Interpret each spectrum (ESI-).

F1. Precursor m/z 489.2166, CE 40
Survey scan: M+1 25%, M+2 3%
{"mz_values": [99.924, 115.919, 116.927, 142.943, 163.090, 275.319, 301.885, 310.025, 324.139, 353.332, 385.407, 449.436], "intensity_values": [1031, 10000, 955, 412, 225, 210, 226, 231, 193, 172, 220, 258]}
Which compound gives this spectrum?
Not annotated. tR 168 s.

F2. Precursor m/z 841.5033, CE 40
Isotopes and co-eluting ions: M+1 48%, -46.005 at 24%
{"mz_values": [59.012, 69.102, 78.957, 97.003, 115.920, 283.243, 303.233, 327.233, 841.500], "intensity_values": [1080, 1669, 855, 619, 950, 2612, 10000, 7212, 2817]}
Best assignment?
Composition C48H74O10P-; not identified further. Likely class: Glycerophospholipids. tR 212 s.
Peak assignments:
283.243 C21H31-
303.233 C20H31O2-
327.233 C22H31O2-
841.500 precursor

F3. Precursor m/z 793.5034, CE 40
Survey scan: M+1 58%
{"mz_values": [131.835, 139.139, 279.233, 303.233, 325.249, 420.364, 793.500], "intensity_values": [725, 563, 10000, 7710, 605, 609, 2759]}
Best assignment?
Ion C44H74O10P-, likely [M-H]- of C44H75O10P; structure open. Likely class: Glycerophospholipids. tR 230 s.
Peak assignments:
279.233 C18H31O2-
303.233 C20H31O2-
793.500 precursor

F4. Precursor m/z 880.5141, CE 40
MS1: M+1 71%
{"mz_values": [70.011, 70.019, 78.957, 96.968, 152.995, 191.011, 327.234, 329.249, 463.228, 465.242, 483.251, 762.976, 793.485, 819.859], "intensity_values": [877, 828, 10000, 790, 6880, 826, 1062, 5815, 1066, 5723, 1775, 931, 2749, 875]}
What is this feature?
[M-H]- of PS 22:5_22:6, C50H76NO10P (rule-based lipid annotation). tR 237 s.
Peak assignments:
152.995 C3H6O5P-
191.011 C6H8O5P-
329.249 C22H33O2-
463.228 C32H31O3-
465.242 C32H33O3-
483.251 C25H40O7P-

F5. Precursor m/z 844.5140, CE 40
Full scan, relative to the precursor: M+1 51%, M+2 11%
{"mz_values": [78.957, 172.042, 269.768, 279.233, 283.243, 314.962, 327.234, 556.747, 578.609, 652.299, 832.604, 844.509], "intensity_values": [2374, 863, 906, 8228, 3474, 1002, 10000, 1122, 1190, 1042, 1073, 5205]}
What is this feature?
Lipid PE 40:9 (C45H72NO8P, [M+CH3COO]-); chains and positions are not fixed. This ion alone may not settle the call. tR 264 s.
Peak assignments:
279.233 C18H31O2-
283.243 C21H31-
327.234 C22H31O2-
844.509 precursor

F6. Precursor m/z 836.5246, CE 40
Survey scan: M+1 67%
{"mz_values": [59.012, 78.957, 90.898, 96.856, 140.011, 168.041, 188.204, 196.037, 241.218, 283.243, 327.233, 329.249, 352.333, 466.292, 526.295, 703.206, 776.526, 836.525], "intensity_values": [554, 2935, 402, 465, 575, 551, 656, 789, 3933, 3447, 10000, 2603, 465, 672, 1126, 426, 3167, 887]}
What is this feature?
Level 3: PE 22:5_22:6 | C49H76NO8P | [M-H]-. tR 306 s.
Peak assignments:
196.037 C5H11NO5P-
241.218 C15H29O2-
283.243 C21H31-
327.233 C22H31O2-
329.249 C22H33O2-
526.295 C34H40NO4-
836.525 precursor

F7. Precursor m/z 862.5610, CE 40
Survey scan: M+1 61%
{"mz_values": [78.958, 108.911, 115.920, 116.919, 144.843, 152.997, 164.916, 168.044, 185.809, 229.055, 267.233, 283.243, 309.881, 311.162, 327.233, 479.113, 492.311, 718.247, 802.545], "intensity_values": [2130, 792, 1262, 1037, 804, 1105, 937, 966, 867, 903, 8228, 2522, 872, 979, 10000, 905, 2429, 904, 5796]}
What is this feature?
Ion C48H81NO10P-, likely [M+HCOO]- of C47H80NO8P; structure open. Likely class: Glycerophospholipids. tR 319 s.
Peak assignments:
168.044 C4H11NO4P-
267.233 C17H31O2-
283.243 C21H31-
311.162 C13H28O6P-
327.233 C22H31O2-
492.311 C31H42NO4-

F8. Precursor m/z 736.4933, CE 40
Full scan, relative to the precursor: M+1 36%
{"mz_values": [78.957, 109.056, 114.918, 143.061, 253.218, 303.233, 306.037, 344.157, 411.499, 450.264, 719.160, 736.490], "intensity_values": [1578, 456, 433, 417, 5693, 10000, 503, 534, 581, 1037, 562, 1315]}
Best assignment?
Ion C41H71NO8P-, likely [M-H]- of C41H72NO8P; structure open. Likely class: Glycerophospholipids. tR 319 s.
Peak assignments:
253.218 C16H29O2-
303.233 C20H31O2-
450.264 C21H41NO7P-
736.490 precursor

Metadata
Organism or sample type: Mus musculus
MS platform: Thermo Q Exactive Plus Orbitrap
Method: negative ion mode, reversed phase C18
Material: heart
Genotype: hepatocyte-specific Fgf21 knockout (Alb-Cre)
Treatment: transverse aortic constriction
Time: 8 weeks post-surgery
Sample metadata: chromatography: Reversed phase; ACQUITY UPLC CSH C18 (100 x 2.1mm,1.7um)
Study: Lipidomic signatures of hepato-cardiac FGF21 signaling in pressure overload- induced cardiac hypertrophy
